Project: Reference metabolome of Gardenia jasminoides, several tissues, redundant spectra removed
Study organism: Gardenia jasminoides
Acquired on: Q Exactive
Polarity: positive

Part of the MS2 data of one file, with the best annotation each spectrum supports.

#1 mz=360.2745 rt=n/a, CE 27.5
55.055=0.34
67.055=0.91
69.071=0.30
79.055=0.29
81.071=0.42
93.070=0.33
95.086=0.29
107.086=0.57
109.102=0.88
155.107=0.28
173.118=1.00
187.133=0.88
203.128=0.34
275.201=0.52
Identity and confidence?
Likely formula C19H34O5 ([M+NH4]+, ion C19H38NO5+).
Peak assignments: 275.201 C18H27O2+ (CH11NO3 lost); 203.128 C10H19O4+ (C9H19NO lost); 187.133 C10H19O3+ (C9H19NO2 lost); 173.118 C9H17O3+ (C10H21NO2 lost); 155.107 C9H15O2+; 109.102 C8H13+; 107.086 C8H11+; 95.086 C7H11+; 93.070 C7H9+; 81.071 C6H9+; 79.055 C6H7+; 69.071 C5H9+; 67.055 C5H7+; 55.055 C4H7+

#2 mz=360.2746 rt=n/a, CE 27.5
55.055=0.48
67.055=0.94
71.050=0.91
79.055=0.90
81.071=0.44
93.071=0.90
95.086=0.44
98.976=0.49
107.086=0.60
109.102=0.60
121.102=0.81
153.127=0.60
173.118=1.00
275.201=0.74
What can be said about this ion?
Likely formula C19H34O5 ([M+NH4]+, ion C19H38NO5+). Class: Fatty Acyls.
Peak assignments: 275.201 C18H27O2+ (CH11NO3 lost); 173.118 C9H17O3+ (C10H21NO2 lost); 153.127 C10H17O+; 121.102 C9H13+; 109.102 C8H13+; 107.086 C8H11+; 95.086 C7H11+; 93.071 C7H9+; 81.071 C6H9+; 79.055 C6H7+; 71.050 C4H7O+; 67.055 C5H7+; 55.055 C4H7+

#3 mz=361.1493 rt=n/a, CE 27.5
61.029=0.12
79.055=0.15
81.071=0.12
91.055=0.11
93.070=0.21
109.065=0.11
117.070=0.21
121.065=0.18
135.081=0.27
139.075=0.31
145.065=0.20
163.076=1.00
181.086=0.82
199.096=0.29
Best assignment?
Likely formula C16H24O9 ([M+H]+, ion C16H25O9+).
Peak assignments: 199.096 C10H15O4+ (C6H10O5 lost); 181.086 C10H13O3+ (C6H12O6 lost); 163.076 C10H11O2+ (C6H14O7 lost); 145.065 C10H9O+; 139.075 C8H11O2+; 135.081 C9H11O+; 121.065 C8H9O+; 117.070 C9H9+; 109.065 C7H9O+; 93.070 C7H9+; 91.055 C7H7+; 81.071 C6H9+; 79.055 C6H7+; 61.029 C2H5O2+

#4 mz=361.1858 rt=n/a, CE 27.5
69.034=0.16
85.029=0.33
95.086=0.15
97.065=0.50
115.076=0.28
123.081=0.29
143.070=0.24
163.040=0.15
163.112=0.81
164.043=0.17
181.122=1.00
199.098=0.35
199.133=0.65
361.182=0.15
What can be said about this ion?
Likely formula C17H28O8 ([M+H]+, ion C17H29O8+).
Peak assignments: 199.133 C11H19O3+ (C6H10O5 lost); 199.098 C10H15O4+ (C7H14O4 lost); 181.122 C11H17O2+ (C6H12O6 lost); 163.112 C11H15O+ (C6H14O7 lost); 163.040 C9H7O3+ (C8H22O5 lost); 143.070 C7H11O3+; 123.081 C8H11O+; 115.076 C6H11O2+; 97.065 C6H9O+; 95.086 C7H11+; 85.029 C4H5O2+; 69.034 C4H5O+

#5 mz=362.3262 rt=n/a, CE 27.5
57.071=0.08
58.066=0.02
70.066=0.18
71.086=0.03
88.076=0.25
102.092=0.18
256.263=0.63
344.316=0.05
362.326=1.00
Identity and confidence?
Likely formula C20H43NO4 ([M+H]+, ion C20H44NO4+).
Peak assignments: 362.326 precursor; 344.316 C20H42NO3+ (H2O lost); 256.263 C16H34NO+ (C4H10O3 lost); 102.092 C5H12NO+; 88.076 C4H10NO+; 71.086 C5H11+; 70.066 C4H8N+; 57.071 C4H9+
Candidates for C20H43NO4 [M+H]+, with the chance of each: CCCCCCCCCCCCN(CCO)CCOCCOCCO (in silico) 15%; CCCCCCCCCCCCN(CCOCCO)CCOCCO 6%; other 79%

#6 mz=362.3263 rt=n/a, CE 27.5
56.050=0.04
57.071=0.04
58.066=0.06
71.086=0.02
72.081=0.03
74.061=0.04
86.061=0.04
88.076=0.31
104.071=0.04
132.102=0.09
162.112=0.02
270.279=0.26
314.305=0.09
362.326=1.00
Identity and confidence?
The ion is C20H44NO4+.
Peak assignments: 362.326 precursor; 270.279 C17H36NO+ (C3H8O3 lost); 162.112 C7H16NO3+; 132.102 C6H14NO2+; 104.071 C4H10NO2+; 88.076 C4H10NO+; 86.061 C4H8NO+; 74.061 C3H8NO+; 72.081 C4H10N+; 71.086 C5H11+; 58.066 C3H8N+; 57.071 C4H9+; 56.050 C3H6N+
Candidates for C20H43NO4 [M+H]+, with the chance of each: 3-[2,3-dihydroxypropyl(tetradecyl)amino]propane-1,2-diol, CCCCCCCCCCCCCCN(CC(O)CO)CC(O)CO 23%; other 77%

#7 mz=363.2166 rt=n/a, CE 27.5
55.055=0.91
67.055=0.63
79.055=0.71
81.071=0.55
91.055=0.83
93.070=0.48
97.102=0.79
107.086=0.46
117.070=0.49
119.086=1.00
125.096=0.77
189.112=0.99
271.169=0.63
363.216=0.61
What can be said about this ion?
The ion is C21H31O5+.
Peak assignments: 363.216 precursor; 271.169 C18H23O2+ (C3H8O3 lost); 189.112 C9H17O4+ (C12H14O lost); 125.096 C8H13O+; 119.086 C9H11+; 117.070 C9H9+; 107.086 C8H11+; 97.102 C7H13+; 93.070 C7H9+; 91.055 C7H7+; 81.071 C6H9+; 79.055 C6H7+; 67.055 C5H7+; 55.055 C4H7+

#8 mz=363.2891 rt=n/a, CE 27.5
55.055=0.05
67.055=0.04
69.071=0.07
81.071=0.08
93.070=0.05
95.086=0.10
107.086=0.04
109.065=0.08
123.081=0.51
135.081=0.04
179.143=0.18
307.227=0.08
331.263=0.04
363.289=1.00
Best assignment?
Level 3: related to FA 20:3, with +C3H4O (+56.0262 Da). (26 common, 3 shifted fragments) That gives C23H38O3 ([M+H]+). The scaffold is a hypothesis.
Peak assignments: 363.289 precursor; 179.143 C12H19O+ (C11H20O2 lost); 135.081 C9H11O+; 123.081 C8H11O+; 109.065 C7H9O+; 107.086 C8H11+; 95.086 C7H11+; 93.070 C7H9+; 81.071 C6H9+; 69.071 C5H9+; 67.055 C5H7+; 55.055 C4H7+

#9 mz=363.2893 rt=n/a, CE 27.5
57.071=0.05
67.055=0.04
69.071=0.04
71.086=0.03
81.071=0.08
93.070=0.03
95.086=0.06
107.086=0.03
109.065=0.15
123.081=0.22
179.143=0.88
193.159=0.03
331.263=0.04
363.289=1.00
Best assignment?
The ion is C23H39O3+. Class: Fatty Acyls.
Peak assignments: 363.289 precursor; 179.143 C12H19O+ (C11H20O2 lost); 123.081 C8H11O+; 109.065 C7H9O+; 95.086 C7H11+; 81.071 C6H9+; 67.055 C5H7+; 57.071 C4H9+

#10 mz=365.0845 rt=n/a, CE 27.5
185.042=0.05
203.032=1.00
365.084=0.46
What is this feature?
Likely formula C15H18O9 ([M+Na]+, ion C15H18NaO9+).
Peak assignments: 365.084 precursor; 203.032 C9H8NaO4+ (C6H10O5 lost); 185.042 C6H10NaO5+ (C9H8O4 lost)

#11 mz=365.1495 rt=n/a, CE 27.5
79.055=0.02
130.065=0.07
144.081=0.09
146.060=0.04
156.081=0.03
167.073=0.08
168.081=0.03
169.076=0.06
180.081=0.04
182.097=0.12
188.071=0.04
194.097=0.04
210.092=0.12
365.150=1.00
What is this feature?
Likely formula C21H20N2O4 ([M+H]+, ion C21H21N2O4+).
Peak assignments: 365.150 precursor; 210.092 C14H12NO+ (C7H9NO3 lost); 194.097 C14H12N+ (C7H9NO4 lost); 188.071 C11H10NO2+ (C10H11NO2 lost); 182.097 C13H12N+ (C8H9NO4 lost); 180.081 C13H10N+ (C8H11NO4 lost); 169.076 C11H9N2+ (C10H12O4 lost); 168.081 C12H10N+ (C9H11NO4 lost); 167.073 C12H9N+•; 156.081 C11H10N+; 146.060 C9H8NO+; 144.081 C10H10N+; 130.065 C9H8N+; 79.055 C6H7+

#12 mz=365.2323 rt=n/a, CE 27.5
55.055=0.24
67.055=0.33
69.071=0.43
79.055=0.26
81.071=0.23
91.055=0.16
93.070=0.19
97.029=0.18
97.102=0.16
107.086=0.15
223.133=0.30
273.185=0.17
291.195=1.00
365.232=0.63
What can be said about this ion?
The ion is C21H33O5+.
Peak assignments: 365.232 precursor; 291.195 C18H27O3+ (C3H6O2 lost); 273.185 C18H25O2+ (C3H8O3 lost); 223.133 C13H19O3+ (C8H14O2 lost); 107.086 C8H11+; 97.102 C7H13+; 97.029 C5H5O2+; 93.070 C7H9+; 91.055 C7H7+; 81.071 C6H9+; 79.055 C6H7+; 69.071 C5H9+; 67.055 C5H7+; 55.055 C4H7+

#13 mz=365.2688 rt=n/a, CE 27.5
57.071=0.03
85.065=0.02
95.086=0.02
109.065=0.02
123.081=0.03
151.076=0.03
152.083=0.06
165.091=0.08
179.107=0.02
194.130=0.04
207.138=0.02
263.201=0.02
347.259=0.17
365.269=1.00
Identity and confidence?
The ion is C22H37O4+.
Peak assignments: 365.269 precursor; 347.259 C22H35O3+ (H2O lost); 263.201 C17H27O2+ (C5H10O2 lost); 207.138 C13H19O2+ (C9H18O2 lost); 194.130 C12H18O2+•; 179.107 C11H15O2+ (C11H22O2 lost); 165.091 C10H13O2+; 152.083 C9H12O2+•; 151.076 C9H11O2+; 123.081 C8H11O+; 109.065 C7H9O+; 95.086 C7H11+; 85.065 C5H9O+; 57.071 C4H9+

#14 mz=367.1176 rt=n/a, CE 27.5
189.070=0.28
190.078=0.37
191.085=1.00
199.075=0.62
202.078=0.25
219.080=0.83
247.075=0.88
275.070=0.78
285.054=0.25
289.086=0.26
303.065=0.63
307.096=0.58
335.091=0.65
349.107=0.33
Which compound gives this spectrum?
The ion is C21H19O6+.
Peak assignments: 335.091 C20H15O5+ (CH4O lost); 307.096 C19H15O4+ (C2H4O2 lost); 303.065 C19H11O4+ (C2H8O2 lost); 289.086 C19H13O3+ (C2H6O3 lost); 275.070 C18H11O3+ (C3H8O3 lost); 247.075 C17H11O2+ (C4H8O4 lost); 219.080 C16H11O+ (C5H8O5 lost); 202.078 C16H10+•; 199.075 C13H11O2+ (C8H8O4 lost); 191.085 C15H11+ (C6H8O6 lost); 190.078 C15H10+•; 189.070 C15H9+ (C6H10O6 lost)

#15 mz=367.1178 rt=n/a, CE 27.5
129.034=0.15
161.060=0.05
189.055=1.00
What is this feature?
Tentative composition C21H19O6+.
Peak assignments: 189.055 C11H9O3+ (C10H10O3 lost); 161.060 C10H9O2+; 129.034 C9H5O+

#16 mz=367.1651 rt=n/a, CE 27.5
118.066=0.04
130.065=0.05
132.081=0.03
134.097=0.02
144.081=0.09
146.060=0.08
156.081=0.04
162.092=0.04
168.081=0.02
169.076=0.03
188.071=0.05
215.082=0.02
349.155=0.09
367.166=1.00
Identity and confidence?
Likely formula C21H22N2O4 ([M+H]+, ion C21H23N2O4+).
Peak assignments: 367.166 precursor; 349.155 C21H21N2O3+ (H2O lost); 215.082 C12H11N2O2+ (C9H12O2 lost); 188.071 C11H10NO2+ (C10H13NO2 lost); 169.076 C11H9N2+ (C10H14O4 lost); 168.081 C12H10N+ (C9H13NO4 lost); 162.092 C10H12NO+; 156.081 C11H10N+; 146.060 C9H8NO+; 144.081 C10H10N+; 134.097 C9H12N+; 132.081 C9H10N+; 130.065 C9H8N+; 118.066 C8H8N+

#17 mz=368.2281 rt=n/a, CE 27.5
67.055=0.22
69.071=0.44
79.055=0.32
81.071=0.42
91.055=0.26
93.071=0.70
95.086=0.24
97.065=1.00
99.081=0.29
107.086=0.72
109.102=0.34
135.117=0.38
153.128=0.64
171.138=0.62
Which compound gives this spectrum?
The ion is C16H34NO8+.
Peak assignments: 171.138 C10H19O2+ (C6H15NO6 lost); 153.128 C10H17O+; 135.117 C10H15+; 109.102 C8H13+; 107.086 C8H11+; 99.081 C6H11O+; 97.065 C6H9O+; 95.086 C7H11+; 93.071 C7H9+; 91.055 C7H7+; 81.071 C6H9+; 79.055 C6H7+; 69.071 C5H9+; 67.055 C5H7+

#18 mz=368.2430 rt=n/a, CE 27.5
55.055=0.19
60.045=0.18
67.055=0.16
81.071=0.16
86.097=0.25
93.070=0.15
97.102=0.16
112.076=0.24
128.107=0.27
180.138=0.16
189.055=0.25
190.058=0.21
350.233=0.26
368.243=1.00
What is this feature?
The ion is C20H34NO5+.
Peak assignments: 368.243 precursor; 350.233 C20H32NO4+ (H2O lost); 189.055 C11H9O3+ (C9H25NO2 lost); 180.138 C11H18NO+ (C9H16O4 lost); 128.107 C7H14NO+; 112.076 C6H10NO+; 97.102 C7H13+; 93.070 C7H9+; 86.097 C5H12N+; 81.071 C6H9+; 67.055 C5H7+; 60.045 C2H6NO+; 55.055 C4H7+

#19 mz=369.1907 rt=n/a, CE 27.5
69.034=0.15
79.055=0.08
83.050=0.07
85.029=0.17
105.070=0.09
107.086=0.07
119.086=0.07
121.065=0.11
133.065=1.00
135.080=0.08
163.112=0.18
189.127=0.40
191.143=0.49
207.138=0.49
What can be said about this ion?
The ion is C19H29O7+.
Peak assignments: 207.138 C13H19O2+ (C6H10O5 lost); 191.143 C13H19O+ (C6H10O6 lost); 189.127 C13H17O+ (C6H12O6 lost); 163.112 C11H15O+; 135.080 C9H11O+; 133.065 C9H9O+; 121.065 C8H9O+; 119.086 C9H11+; 107.086 C8H11+; 105.070 C8H9+; 85.029 C4H5O2+; 83.050 C5H7O+; 79.055 C6H7+; 69.034 C4H5O+

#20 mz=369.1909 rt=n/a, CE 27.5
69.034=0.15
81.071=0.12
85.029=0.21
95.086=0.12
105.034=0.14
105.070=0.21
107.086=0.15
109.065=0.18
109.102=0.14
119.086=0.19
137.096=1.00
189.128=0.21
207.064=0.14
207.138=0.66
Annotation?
The ion is C19H29O7+.
Peak assignments: 207.138 C13H19O2+ (C6H10O5 lost); 189.128 C13H17O+ (C6H12O6 lost); 137.096 C9H13O+; 119.086 C9H11+; 109.102 C8H13+; 109.065 C7H9O+; 107.086 C8H11+; 105.070 C8H9+; 105.034 C7H5O+; 95.086 C7H11+; 85.029 C4H5O2+; 81.071 C6H9+; 69.034 C4H5O+

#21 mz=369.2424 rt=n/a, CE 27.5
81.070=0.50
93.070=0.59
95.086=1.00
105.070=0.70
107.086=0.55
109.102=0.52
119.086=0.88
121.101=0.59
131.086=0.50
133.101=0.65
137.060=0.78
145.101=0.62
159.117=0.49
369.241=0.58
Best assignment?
No confident match or formula.

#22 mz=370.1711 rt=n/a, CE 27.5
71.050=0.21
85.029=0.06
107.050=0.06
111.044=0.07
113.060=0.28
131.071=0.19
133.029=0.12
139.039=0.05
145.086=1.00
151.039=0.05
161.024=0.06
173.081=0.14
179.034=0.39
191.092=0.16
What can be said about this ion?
Likely formula C14H24O10 ([M+NH4]+, ion C14H28NO10+).
Peak assignments: 191.092 C8H15O5+ (C6H13NO5 lost); 179.034 C9H7O4+ (C5H21NO6 lost); 173.081 C8H13O4+ (C6H15NO6 lost); 161.024 C9H5O3+; 151.039 C8H7O3+; 145.086 C7H13O3+; 139.039 C7H7O3+; 133.029 C8H5O2+; 131.071 C6H11O3+; 113.060 C6H9O2+; 111.044 C6H7O2+; 107.050 C7H7O+; 85.029 C4H5O2+; 71.050 C4H7O+

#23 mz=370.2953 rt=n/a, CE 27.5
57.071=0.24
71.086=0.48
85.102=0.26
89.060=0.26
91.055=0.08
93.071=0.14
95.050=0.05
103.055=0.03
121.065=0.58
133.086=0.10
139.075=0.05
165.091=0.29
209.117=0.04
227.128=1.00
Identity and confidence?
Likely formula C21H36O4 ([M+NH4]+, ion C21H40NO4+).
Peak assignments: 227.128 C12H19O4+ (C9H21N lost); 165.091 C10H13O2+; 139.075 C8H11O2+; 121.065 C8H9O+; 95.050 C6H7O+; 93.071 C7H9+; 91.055 C7H7+; 85.102 C6H13+; 71.086 C5H11+; 57.071 C4H9+
Candidates for C21H36O4 [M+NH4]+, with the chance of each: CCCCCCC(C)(C)c1ccc(OCCOCCOCCO)cc1 29%; other 71%

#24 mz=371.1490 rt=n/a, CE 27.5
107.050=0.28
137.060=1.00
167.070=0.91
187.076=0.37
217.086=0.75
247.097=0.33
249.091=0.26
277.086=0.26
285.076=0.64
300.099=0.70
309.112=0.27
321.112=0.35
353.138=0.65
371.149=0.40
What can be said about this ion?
The ion is C21H23O6+.
Peak assignments: 371.149 precursor; 353.138 C21H21O5+ (H2O lost); 321.112 C20H17O4+ (CH6O2 lost); 300.099 C17H16O5+•; 285.076 C16H13O5+ (C5H10O lost); 277.086 C18H13O3+ (C3H10O3 lost); 249.091 C17H13O2+ (C4H10O4 lost); 247.097 C14H15O4+ (C7H8O2 lost); 217.086 C13H13O3+ (C8H10O3 lost); 187.076 C12H11O2+ (C9H12O4 lost); 167.070 C9H11O3+; 137.060 C8H9O2+; 107.050 C7H7O+

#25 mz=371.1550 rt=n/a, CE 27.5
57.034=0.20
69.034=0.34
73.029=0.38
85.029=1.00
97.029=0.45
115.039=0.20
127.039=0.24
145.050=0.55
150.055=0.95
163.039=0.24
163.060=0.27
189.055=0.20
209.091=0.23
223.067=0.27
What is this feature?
Likely formula C14H26O11 ([M+H]+, ion C14H27O11+).
Peak assignments: 189.055 C11H9O3+ (C3H18O8 lost); 163.060 C6H11O5+; 163.039 C9H7O3+; 145.050 C6H9O4+; 127.039 C6H7O3+; 115.039 C5H7O3+; 97.029 C5H5O2+; 85.029 C4H5O2+; 73.029 C3H5O2+; 69.034 C4H5O+; 57.034 C3H5O+

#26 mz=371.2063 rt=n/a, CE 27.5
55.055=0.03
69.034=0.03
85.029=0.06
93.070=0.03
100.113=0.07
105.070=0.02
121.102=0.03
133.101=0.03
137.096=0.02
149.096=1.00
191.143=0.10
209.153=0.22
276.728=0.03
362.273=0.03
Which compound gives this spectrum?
The ion is C19H31O7+.
Peak assignments: 209.153 C13H21O2+ (C6H10O5 lost); 191.143 C13H19O+ (C6H12O6 lost); 149.096 C10H13O+; 85.029 C4H5O2+

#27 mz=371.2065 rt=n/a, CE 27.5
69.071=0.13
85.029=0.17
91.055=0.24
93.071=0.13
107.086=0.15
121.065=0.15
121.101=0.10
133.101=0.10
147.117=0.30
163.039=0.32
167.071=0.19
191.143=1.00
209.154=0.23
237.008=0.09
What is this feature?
Likely formula C19H30O7 ([M+H]+, ion C19H31O7+).
Peak assignments: 209.154 C13H21O2+ (C6H10O5 lost); 191.143 C13H19O+ (C6H12O6 lost); 167.071 C9H11O3+; 163.039 C9H7O3+; 147.117 C11H15+; 133.101 C10H13+; 121.101 C9H13+; 121.065 C8H9O+; 107.086 C8H11+; 93.071 C7H9+; 91.055 C7H7+; 85.029 C4H5O2+; 69.071 C5H9+

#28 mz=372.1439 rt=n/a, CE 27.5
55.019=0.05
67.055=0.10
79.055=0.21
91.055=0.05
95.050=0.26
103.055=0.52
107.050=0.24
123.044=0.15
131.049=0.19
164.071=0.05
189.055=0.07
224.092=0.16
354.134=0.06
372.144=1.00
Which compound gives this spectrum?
Tentative composition C20H22NO6+.
Peak assignments: 372.144 precursor; 354.134 C20H20NO5+ (H2O lost); 224.092 C11H14NO4+ (C9H8O2 lost); 189.055 C11H9O3+ (C9H13NO3 lost); 164.071 C9H10NO2+; 131.049 C9H7O+; 123.044 C7H7O2+; 107.050 C7H7O+; 103.055 C8H7+; 95.050 C6H7O+; 91.055 C7H7+; 79.055 C6H7+; 67.055 C5H7+; 55.019 C3H3O+

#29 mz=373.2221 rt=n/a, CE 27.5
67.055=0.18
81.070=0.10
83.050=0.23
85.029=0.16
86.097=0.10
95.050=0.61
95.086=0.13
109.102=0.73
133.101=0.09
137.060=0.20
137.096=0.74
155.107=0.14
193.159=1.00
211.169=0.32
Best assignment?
Likely formula C19H32O7 ([M+H]+, ion C19H33O7+).
Peak assignments: 211.169 C13H23O2+ (C6H10O5 lost); 193.159 C13H21O+ (C6H12O6 lost); 155.107 C9H15O2+; 137.096 C9H13O+; 137.060 C8H9O2+; 133.101 C10H13+; 109.102 C8H13+; 95.086 C7H11+; 95.050 C6H7O+; 85.029 C4H5O2+; 83.050 C5H7O+; 81.070 C6H9+; 67.055 C5H7+

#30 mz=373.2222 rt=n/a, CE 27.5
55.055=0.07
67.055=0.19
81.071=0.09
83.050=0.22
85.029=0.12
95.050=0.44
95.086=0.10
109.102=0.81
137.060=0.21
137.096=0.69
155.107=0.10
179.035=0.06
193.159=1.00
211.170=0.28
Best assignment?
Likely formula C19H32O7 ([M+H]+, ion C19H33O7+).
Peak assignments: 211.170 C13H23O2+ (C6H10O5 lost); 193.159 C13H21O+ (C6H12O6 lost); 179.035 C9H7O4+ (C10H26O3 lost); 155.107 C9H15O2+; 137.096 C9H13O+; 137.060 C8H9O2+; 109.102 C8H13+; 95.086 C7H11+; 95.050 C6H7O+; 85.029 C4H5O2+; 83.050 C5H7O+; 81.071 C6H9+; 67.055 C5H7+; 55.055 C4H7+

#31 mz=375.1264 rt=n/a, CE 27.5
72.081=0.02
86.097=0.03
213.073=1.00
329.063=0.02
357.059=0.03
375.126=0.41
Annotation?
Likely formula C14H24O10 ([M+Na]+, ion C14H24NaO10+).
Peak assignments: 375.126 precursor; 213.073 C8H14NaO5+ (C6H10O5 lost)

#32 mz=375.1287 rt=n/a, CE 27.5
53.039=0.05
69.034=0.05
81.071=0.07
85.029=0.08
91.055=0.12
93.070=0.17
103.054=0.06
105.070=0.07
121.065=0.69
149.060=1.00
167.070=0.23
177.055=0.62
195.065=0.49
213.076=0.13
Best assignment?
Likely formula C16H22O10 ([M+H]+, ion C16H23O10+).
Peak assignments: 213.076 C10H13O5+ (C6H10O5 lost); 195.065 C10H11O4+ (C6H12O6 lost); 177.055 C10H9O3+ (C6H14O7 lost); 167.070 C9H11O3+; 149.060 C9H9O2+; 121.065 C8H9O+; 105.070 C8H9+; 103.054 C8H7+; 93.070 C7H9+; 91.055 C7H7+; 85.029 C4H5O2+; 81.071 C6H9+; 69.034 C4H5O+; 53.039 C4H5+
Candidates for C16H22O10 [M+H]+, with the chance of each: Geniposidic acid, O=C(O)C1=COC(OC2OC(CO)C(O)C(O)C2O)C2C(CO)=CCC12 23%; Swertiamarin, C=CC1C(OC2OC(CO)C(O)C(O)C2O)OC=C2C(=O)OCCC21O 7%; other 70%

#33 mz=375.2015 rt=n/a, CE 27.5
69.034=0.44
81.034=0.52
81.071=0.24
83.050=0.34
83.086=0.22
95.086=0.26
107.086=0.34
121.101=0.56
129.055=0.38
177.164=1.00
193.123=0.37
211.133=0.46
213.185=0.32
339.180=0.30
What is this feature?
The ion is C18H31O8+.
Peak assignments: 339.180 C18H27O6+ (2 H2O lost); 213.185 C13H25O2+ (C5H6O6 lost); 211.133 C12H19O3+ (C6H12O5 lost); 193.123 C12H17O2+ (C6H14O6 lost); 177.164 C13H21+ (C5H10O8 lost); 129.055 C6H9O3+; 121.101 C9H13+; 107.086 C8H11+; 95.086 C7H11+; 83.086 C6H11+; 83.050 C5H7O+; 81.071 C6H9+; 81.034 C5H5O+; 69.034 C4H5O+
